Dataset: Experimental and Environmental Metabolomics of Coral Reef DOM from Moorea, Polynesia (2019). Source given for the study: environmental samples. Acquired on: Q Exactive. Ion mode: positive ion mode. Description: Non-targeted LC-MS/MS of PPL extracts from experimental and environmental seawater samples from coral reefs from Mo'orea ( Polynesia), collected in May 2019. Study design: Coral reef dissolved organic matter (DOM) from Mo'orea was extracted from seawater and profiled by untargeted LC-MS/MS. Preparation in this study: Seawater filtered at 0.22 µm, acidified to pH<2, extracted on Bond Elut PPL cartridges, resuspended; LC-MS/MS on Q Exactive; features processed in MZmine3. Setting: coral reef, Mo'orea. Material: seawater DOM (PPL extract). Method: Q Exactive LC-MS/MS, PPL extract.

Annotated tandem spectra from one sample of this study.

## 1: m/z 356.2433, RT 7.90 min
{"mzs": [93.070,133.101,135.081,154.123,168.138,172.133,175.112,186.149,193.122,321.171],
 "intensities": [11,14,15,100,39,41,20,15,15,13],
 "assignment": ["C7H9+","C10H13+","C9H11O+","C9H16NO+","C10H18NO+","C9H18NO2+","C12H15O+","C10H20NO2+","C12H17O2+",""]}
Result: Likely formula C19H33NO5 ([M+H]+, ion C19H34NO5+). Confidence 0.94.

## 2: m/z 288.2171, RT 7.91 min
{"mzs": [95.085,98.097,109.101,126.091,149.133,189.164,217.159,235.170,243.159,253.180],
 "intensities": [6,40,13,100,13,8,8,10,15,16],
 "assignment": ["C7H11+","","C8H13+","","C11H17+","C14H21+ loss of CH9NO4","C15H21O+ loss of H9NO3","C15H23O2+ loss of 2 H2O + NH3","C13H23O4+ loss of C2H7N","C15H25O3+ loss of H2O + NH3"]}
Result: Ion formula C15H30NO4+; adduct and structure open. Confidence 1.00.

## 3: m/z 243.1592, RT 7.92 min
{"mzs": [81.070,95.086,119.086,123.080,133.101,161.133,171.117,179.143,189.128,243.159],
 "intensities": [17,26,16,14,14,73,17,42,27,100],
 "assignment": ["C6H9+","C7H11+","C9H11+","C8H11O+","C10H13+","C12H17+ loss of CH6O4","C13H15+ loss of H8O4","C12H19O+ loss of CH2O2 + H2O","C13H17O+ loss of 3 H2O","C13H23O4+ precursor"]}
Result: Ion formula C13H23O4+; adduct and structure open. Confidence 1.00.

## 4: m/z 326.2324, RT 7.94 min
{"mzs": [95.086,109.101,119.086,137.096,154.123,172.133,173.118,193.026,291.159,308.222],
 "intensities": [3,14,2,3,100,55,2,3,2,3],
 "assignment": ["","C8H13+","","","C9H16NO+","C9H18NO2+","","","",""]}
Result: Ion formula C18H32NO4+; adduct and structure open. Confidence 1.00.

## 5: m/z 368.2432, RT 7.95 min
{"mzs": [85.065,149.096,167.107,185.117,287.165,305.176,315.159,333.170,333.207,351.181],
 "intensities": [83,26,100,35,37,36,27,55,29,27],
 "assignment": ["C5H9O+","C10H13O+","C10H15O2+","C10H17O3+","C18H23O3+ loss of C2H11NO2","C18H25O4+ loss of C2H9NO","","","C20H29O4+ loss of H2O + NH3",""]}
Result: Likely formula C20H30O5 ([M+NH4]+, ion C20H34NO5+). Confidence 0.93.

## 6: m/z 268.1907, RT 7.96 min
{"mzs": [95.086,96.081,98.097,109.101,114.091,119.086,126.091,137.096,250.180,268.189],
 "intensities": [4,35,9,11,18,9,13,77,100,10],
 "assignment": ["","C6H10N+","C6H12N+","C8H13+","C6H12NO+","C9H11+","C7H12NO+","C9H13O+","C15H24NO2+ loss of H2O","C15H26NO3+ precursor"]}
Result: Ion formula C15H26NO3+; adduct and structure open. Confidence 1.00.
Candidates for C15H25NO3 [M+H]+, with the chance of each: 2-[1-[(2-oxoazepan-1-yl)methyl]cyclohexyl]acetic acid, O=C(O)CC1(CN2CCCCCC2=O)CCCCC1, p=25% | none of these, p=75%

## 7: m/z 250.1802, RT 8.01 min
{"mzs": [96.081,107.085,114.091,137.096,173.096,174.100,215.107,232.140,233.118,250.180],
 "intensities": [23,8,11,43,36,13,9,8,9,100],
 "assignment": ["C6H10N+","C8H11+","C6H12NO+","C9H13O+","C12H13O+ loss of C3H11NO","","","","","C15H24NO2+ precursor"]}
Result: Ion formula C15H24NO2+; adduct and structure open. Confidence 1.00.

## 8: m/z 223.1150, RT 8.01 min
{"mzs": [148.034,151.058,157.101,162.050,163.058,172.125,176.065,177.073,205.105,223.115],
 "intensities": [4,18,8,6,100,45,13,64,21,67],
 "assignment": ["","C9H11S+ loss of C4H8O","C12H13+ loss of CH6OS","","C10H11S+ loss of C3H8O","C13H16+•","C11H12S+•","C11H13S+ loss of C2H6O","C13H17S+ loss of H2O","C13H19OS+ precursor"]}
Result: Ion formula C13H19OS+; adduct and structure open. Confidence 1.00.

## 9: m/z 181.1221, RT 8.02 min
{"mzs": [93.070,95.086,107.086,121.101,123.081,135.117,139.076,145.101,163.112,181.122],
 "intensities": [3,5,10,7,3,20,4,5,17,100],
 "assignment": ["C7H9+ loss of C4H8O2","C7H11+ loss of C4H6O2","C8H11+ loss of C3H6O2","C9H13+ loss of C2H4O2","C8H11O+ loss of C3H6O","C10H15+ loss of CH2O2","C8H11O2+ loss of C3H6","C11H13+ loss of 2 H2O","C11H15O+ loss of H2O","C11H17O2+ precursor"]}
Result: [M+H]+, C11H16O2, CC1(C)CCCC2(C)OC(=O)C=C12, Dihydroactinidiolide [level 2]

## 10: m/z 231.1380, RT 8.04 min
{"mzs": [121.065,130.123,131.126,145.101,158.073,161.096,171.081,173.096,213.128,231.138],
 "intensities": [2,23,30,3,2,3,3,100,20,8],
 "assignment": ["","","","","","","","C12H13O+ loss of C3H6O","C15H17O+ loss of H2O","C15H19O2+ precursor"]}
Result: Ion formula C15H19O2+; adduct and structure open. Confidence 1.00.

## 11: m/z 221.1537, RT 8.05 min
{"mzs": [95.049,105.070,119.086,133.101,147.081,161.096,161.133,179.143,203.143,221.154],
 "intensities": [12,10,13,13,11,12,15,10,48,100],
 "assignment": ["C6H7O+","C8H9+","C9H11+","C10H13+ loss of C4H8O2","C10H11O+ loss of C4H10O","C11H13O+ loss of C3H8O","C12H17+ loss of C2H4O2","C12H19O+ loss of C2H2O","C14H19O+ loss of H2O","C14H21O2+ precursor"]}
Result: Ion formula C14H21O2+; adduct and structure open. Confidence 0.99.

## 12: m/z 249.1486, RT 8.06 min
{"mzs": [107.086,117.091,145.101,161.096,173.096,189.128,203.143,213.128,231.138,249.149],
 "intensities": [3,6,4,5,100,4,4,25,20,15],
 "assignment": ["","C6H13O2+","C11H13+","C11H13O+ loss of C4H8O2","C12H13O+ loss of C3H8O2","C13H17O+ loss of C2H4O2","C14H19O+ loss of CH2O2","C15H17O+ loss of 2 H2O","C15H19O2+ loss of H2O","C15H21O3+ precursor"]}
Result: Ion formula C15H21O3+; adduct and structure open. Confidence 1.00.

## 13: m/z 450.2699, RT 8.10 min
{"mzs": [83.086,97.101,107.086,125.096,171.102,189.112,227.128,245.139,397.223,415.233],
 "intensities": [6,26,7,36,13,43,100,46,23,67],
 "assignment": ["C6H11+","C7H13+","C8H11+","C8H13O+","C9H15O3+","C9H17O4+","C12H19O4+","C12H21O5+","C21H33O7+ loss of 2 H2O + NH3","C21H35O8+ loss of H2O + NH3"]}
Result: Tentative composition C21H40NO9+.

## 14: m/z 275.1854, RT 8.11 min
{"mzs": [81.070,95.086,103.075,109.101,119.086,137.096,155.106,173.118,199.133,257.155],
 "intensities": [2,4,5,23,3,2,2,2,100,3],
 "assignment": ["","C7H11+","C5H11O2+","C8H13+","","","","","C11H19O3+ loss of C3H8O2",""]}
Result: Likely formula C14H26O5 ([M+H]+, ion C14H27O5+). Likely class: Fatty Acyls. Confidence 0.97.

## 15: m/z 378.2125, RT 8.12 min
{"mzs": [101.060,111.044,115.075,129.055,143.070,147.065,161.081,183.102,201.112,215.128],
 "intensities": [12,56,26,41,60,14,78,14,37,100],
 "assignment": ["C5H9O2+","C6H7O2+","C6H11O2+","C6H9O3+","C7H11O3+","C6H11O4+","C7H13O4+","C10H15O3+","C10H17O4+","C11H19O4+"]}
Result: Likely formula C17H28O8 ([M+NH4]+, ion C17H32NO8+). Confidence 1.00.
Candidates for C17H28O8 [M+NH4]+, with the chance of each: COC(=O)CCCCC(=O)OCCCCOC(=O)CCCCC(=O)O (in silico), p=7% | O=C(O)CCCCCC(=O)OCCCCOC(=O)CCCCC(=O)O (in silico), p=4% | none of these, p=89%

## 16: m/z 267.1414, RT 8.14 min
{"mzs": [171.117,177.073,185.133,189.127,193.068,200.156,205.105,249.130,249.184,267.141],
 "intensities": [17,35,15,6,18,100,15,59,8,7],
 "assignment": ["C13H15+ loss of C2H8O2S","C11H13S+ loss of C4H10O2","C14H17+ loss of CH6O2S","C13H17O+ loss of C2H6OS","C11H13OS+ loss of C4H10O","C15H20+•","C13H17S+ loss of C2H6O2","C15H21OS+ loss of H2O","","C15H23O2S+ precursor"]}
Result: Ion formula C15H23O2S+; adduct and structure open. Confidence 0.97.

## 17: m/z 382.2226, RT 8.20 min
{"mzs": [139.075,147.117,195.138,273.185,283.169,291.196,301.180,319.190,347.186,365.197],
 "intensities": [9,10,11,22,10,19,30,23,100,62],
 "assignment": ["C8H11O2+","C11H15+","C12H19O2+","C18H25O2+","C19H23O2+ loss of CH9NO4","C18H27O3+ loss of C2H5NO3","C19H25O3+ loss of CH7NO3","C19H27O4+ loss of CH5NO2","C20H27O5+ loss of H2O + NH3","C20H29O6+ loss of NH3"]}
Result: Likely formula C20H28O6 ([M+NH4]+, ion C20H32NO6+). Confidence 0.98.

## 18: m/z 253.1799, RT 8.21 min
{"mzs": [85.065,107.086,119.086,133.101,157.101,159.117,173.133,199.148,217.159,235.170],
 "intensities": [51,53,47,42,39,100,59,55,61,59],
 "assignment": ["C5H9O+","C8H11+","C9H11+","C10H13+","C12H13+ loss of C3H12O3","C12H15+ loss of C3H10O3","C13H17+ loss of C2H8O3","C15H19+ loss of 3 H2O","C15H21O+ loss of 2 H2O","C15H23O2+ loss of H2O"]}
Result: Likely formula C15H24O3 ([M+H]+, ion C15H25O3+). Confidence 0.83.

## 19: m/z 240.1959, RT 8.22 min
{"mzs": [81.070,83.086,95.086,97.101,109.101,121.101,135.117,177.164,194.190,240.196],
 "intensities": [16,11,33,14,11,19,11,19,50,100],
 "assignment": ["C6H9+","C6H11+","C7H11+","C7H13+","C8H13+","C9H13+","C10H15+","C13H21+ loss of CH5NO2","C13H24N+ loss of CH2O2","C14H26NO2+ precursor"]}
Result: Ion formula C14H26NO2+; adduct and structure open. Confidence 1.00.

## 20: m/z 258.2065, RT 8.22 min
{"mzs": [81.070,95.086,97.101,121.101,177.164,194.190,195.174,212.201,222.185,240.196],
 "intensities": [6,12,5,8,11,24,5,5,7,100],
 "assignment": ["C6H9+","C7H11+","C7H13+","C9H13+","C13H21+ loss of CH7NO3","C13H24N+ loss of CH2O2 + H2O","C13H23O+ loss of CH5NO2","C13H26NO+ loss of CH2O2","C14H24NO+ loss of 2 H2O","C14H26NO2+ loss of H2O"]}
Result: Likely formula C14H27NO3 ([M+H]+, ion C14H28NO3+). Confidence 1.00.
Candidates for C14H27NO3 [M+H]+, with the chance of each: 14-amino-14-oxotetradecanoic acid, NC(=O)CCCCCCCCCCCCC(=O)O (in silico), p=12% | 14-amino-7-oxotetradecanoic acid, NCCCCCCCC(=O)CCCCCC(=O)O, p=6% | none of these, p=82%

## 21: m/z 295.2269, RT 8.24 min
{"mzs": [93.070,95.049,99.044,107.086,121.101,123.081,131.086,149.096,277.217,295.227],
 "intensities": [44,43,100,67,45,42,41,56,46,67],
 "assignment": ["C7H9+","C6H7O+","C5H7O2+","C8H11+","C9H13+","C8H11O+","C10H11+","C10H13O+","C18H29O2+ loss of H2O","C18H31O3+ precursor"]}
Result: Ion formula C18H31O3+; adduct and structure open. Confidence 1.00.

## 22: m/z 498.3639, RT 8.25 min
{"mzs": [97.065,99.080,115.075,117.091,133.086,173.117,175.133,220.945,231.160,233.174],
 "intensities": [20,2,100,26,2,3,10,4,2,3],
 "assignment": ["C6H9O+","","C6H11O2+","C6H13O2+","","","C9H19O3+","","",""]}
Result: Likely formula C24H48O9 ([M+NH4]+, ion C24H52NO9+). Confidence 0.91.

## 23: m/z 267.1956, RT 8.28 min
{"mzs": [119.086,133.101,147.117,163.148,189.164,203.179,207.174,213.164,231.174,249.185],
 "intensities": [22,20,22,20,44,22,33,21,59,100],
 "assignment": ["C9H11+","C10H13+","C11H15+","C12H19+","C14H21+ loss of C2H6O3","C15H23+ loss of CH2O2 + H2O","C14H23O+ loss of C2H4O2","C16H21+ loss of 3 H2O","C16H23O+ loss of 2 H2O","C16H25O2+ loss of H2O"]}
Result: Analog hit: 12,15-dihydroxy-7-methyl-8-oxabicyclo[11.3.0]hexadeca-2,10-dien-9-one | CC1CCCC=CC2CC(O)CC2C(O)C=CC(=O)O1 | [M+H-H2O]+ | delta +4.0313 | +H4. That gives C16H27O3+. The scaffold is a hypothesis.

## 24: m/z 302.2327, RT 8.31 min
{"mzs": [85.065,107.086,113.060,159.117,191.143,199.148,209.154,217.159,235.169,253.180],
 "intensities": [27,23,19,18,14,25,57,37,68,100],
 "assignment": ["C5H9O+","C8H11+","C6H9O2+","C12H15+","C13H19O+","C15H19+","C13H21O2+ loss of C3H11NO2","C15H21O+ loss of CH11NO3","C15H23O2+ loss of CH9NO2","C15H25O3+ loss of CH7NO"]}
Result: Ion formula C16H32NO4+; adduct and structure open. Confidence 0.99.

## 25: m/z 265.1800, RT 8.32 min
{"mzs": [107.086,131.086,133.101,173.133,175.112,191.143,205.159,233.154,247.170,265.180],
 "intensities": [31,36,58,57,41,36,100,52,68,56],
 "assignment": ["C8H11+","C10H11+","C10H13+","C13H17+ loss of C3H8O3","C12H15O+ loss of C4H10O2","C13H19O+ loss of C3H6O2","C14H21O+ loss of C2H4O2","C15H21O2+ loss of CH4O","C16H23O2+ loss of H2O","C16H25O3+ precursor"]}
Result: Ion formula C16H25O3+; adduct and structure open. Confidence 1.00.

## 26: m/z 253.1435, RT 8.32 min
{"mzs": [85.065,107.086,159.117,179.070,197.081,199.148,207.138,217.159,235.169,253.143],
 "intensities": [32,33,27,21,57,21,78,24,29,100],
 "assignment": ["C5H9O+","C8H11+","C12H15+ loss of C2H6O4","C10H11O3+ loss of C4H10O","C10H13O4+ loss of C4H8","","C13H19O2+ loss of CH2O2","","","C14H21O4+ precursor"]}
Result: Likely formula C14H20O4 ([M+H]+, ion C14H21O4+). Confidence 0.93.

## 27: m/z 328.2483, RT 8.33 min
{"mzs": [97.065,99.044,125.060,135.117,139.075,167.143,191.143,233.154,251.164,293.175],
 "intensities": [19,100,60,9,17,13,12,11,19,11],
 "assignment": ["C6H9O+","C5H7O2+","C7H9O2+","C10H15+","C8H11O2+","C11H19O+","","C15H21O2+ loss of C3H13NO2","C15H23O3+ loss of C3H11NO",""]}
Result: Ion formula C18H34NO4+; adduct and structure open. Confidence 0.97.

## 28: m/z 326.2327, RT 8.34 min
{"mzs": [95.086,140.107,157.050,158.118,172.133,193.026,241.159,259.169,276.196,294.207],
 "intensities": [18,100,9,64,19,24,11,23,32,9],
 "assignment": ["C7H11+","C8H14NO+","C7H9O4+","C8H16NO2+","C9H18NO2+","","C17H21O+ loss of CH11NO3","C17H23O2+ loss of CH9NO2","C17H26NO2+ loss of CH6O2","C17H28NO3+ loss of CH4O"]}
Result: Ion formula C18H32NO4+; adduct and structure open. Confidence 1.00.

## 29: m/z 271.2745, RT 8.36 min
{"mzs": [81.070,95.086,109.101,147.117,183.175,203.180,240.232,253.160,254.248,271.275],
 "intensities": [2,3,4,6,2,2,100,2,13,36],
 "assignment": ["","","","C11H15+","","","C15H30NO+ loss of CH5N","","C16H32NO+ loss of NH3","C16H35N2O+ precursor"]}
Result: Likely formula C16H34N2O ([M+H]+, ion C16H35N2O+). Confidence 0.99.
Candidates for C16H34N2O [M+H]+, with the chance of each: N-[3-(methylamino)propyl]dodecanamide, CCCCCCCCCCCC(=O)NCCCNC, p=10% | N-(3-aminopropyl)-N-methyldodecanamide, CCCCCCCCCCCC(=O)N(C)CCCN, p=4% | none of these, p=86%

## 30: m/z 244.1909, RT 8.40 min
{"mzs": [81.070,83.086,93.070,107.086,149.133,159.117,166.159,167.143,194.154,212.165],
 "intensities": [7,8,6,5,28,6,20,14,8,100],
 "assignment": ["C6H9+","C6H11+","C7H9+","C8H11+","C11H17+ loss of C2H9NO3","C12H15+ loss of CH11NO3","C11H20N+ loss of C2H6O3","C11H19O+ loss of C2H7NO2","C12H20NO+ loss of CH6O2","C12H22NO2+ loss of CH4O"]}
Result: Likely formula C13H25NO3 ([M+H]+, ion C13H26NO3+). Confidence 1.00.

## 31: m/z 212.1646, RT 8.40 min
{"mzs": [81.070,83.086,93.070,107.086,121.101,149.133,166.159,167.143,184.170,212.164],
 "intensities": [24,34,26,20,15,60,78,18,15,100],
 "assignment": ["C6H9+","C6H11+","C7H9+","C8H11+","C9H13+ loss of C3H9NO2","C11H17+ loss of CH5NO2","C11H20N+ loss of CH2O2","C11H19O+ loss of CH3NO","C11H22NO+ loss of CO","C12H22NO2+ precursor"]}
Result: Ion formula C12H22NO2+; adduct and structure open. Confidence 1.00.

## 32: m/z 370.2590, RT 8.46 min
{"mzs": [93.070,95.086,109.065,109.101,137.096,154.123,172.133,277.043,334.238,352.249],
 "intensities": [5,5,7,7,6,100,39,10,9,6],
 "assignment": ["C7H9+","C7H11+","C7H9O+","C8H13+","C9H13O+","C9H16NO+","C9H18NO2+","","C20H32NO3+ loss of 2 H2O","C20H34NO4+ loss of H2O"]}
Result: Likely formula C20H35NO5 ([M+H]+, ion C20H36NO5+). Confidence 0.71.

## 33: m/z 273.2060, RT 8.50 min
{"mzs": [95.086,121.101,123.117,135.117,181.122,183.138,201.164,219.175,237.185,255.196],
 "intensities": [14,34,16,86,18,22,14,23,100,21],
 "assignment": ["C7H11+","C9H13+","C9H15+","C10H15+","","C11H19O2+ loss of C4H10O2","C15H21+ loss of H8O4","C15H23O+ loss of 3 H2O","C15H25O2+ loss of 2 H2O","C15H27O3+ loss of H2O"]}
Result: Likely formula C15H28O4 ([M+H]+, ion C15H29O4+). Confidence 0.92.

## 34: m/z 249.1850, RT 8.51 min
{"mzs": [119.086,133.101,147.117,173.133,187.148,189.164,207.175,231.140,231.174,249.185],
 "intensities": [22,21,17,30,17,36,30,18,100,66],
 "assignment": ["C9H11+","C10H13+","C11H15+","C13H17+ loss of C3H8O2","C14H19+ loss of C2H6O2","C14H21+ loss of C2H4O2","C14H23O+ loss of C2H2O","","C16H23O+ loss of H2O","C16H25O2+ precursor"]}
Result: Ion formula C16H25O2+; adduct and structure open. Confidence 1.00.

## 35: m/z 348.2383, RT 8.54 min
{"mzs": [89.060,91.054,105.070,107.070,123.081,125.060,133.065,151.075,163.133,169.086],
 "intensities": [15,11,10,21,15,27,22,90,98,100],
 "assignment": ["C4H9O2+","C7H7+","C8H9+","C4H11O3+","C8H11O+","C7H9O2+","C9H9O+","C9H11O2+","C8H19O3+","C9H13O3+"]}
Result: Likely formula C17H30O6 ([M+NH4]+, ion C17H34NO6+). Confidence 0.98.

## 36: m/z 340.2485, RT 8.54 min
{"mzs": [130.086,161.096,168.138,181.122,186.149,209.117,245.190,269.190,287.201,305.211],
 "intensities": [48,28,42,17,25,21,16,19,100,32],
 "assignment": ["","C11H13O+","C10H18NO+","C11H17O2+","C10H20NO2+","C12H17O3+","C17H25O+ loss of C2H9NO3","C19H25O+ loss of H9NO3","C19H27O2+ loss of 2 H2O + NH3","C19H29O3+ loss of H2O + NH3"]}
Result: Ion formula C19H34NO4+; adduct and structure open. Confidence 1.00.

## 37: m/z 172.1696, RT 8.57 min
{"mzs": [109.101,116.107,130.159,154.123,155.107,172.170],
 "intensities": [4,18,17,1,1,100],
 "assignment": ["C8H13+ loss of C2H9NO","C6H14NO+ loss of C4H8","C8H20N+ loss of C2H2O","","","C10H22NO+ precursor"]}
Result: Likely formula C10H21NO ([M+H]+, ion C10H22NO+). Confidence 0.98.
Candidates for C10H21NO [M+H]+, with the chance of each: N,N-Dibutylacetamide, CCCCN(CCCC)C(C)=O, p=17% | none of these, p=83%

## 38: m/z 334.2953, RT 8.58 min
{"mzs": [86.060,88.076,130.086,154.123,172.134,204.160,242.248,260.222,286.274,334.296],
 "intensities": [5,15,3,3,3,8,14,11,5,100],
 "assignment": ["C4H8NO+","C4H10NO+","C6H12NO2+","C9H16NO+","C9H18NO2+","C10H22NO3+","C15H32NO+ loss of C3H8O3","C14H30NO3+ loss of C4H10O","C17H36NO2+ loss of CH4O2","C18H40NO4+ precursor"]}
Result: Ion formula C18H40NO4+; adduct and structure open. Confidence 0.94.
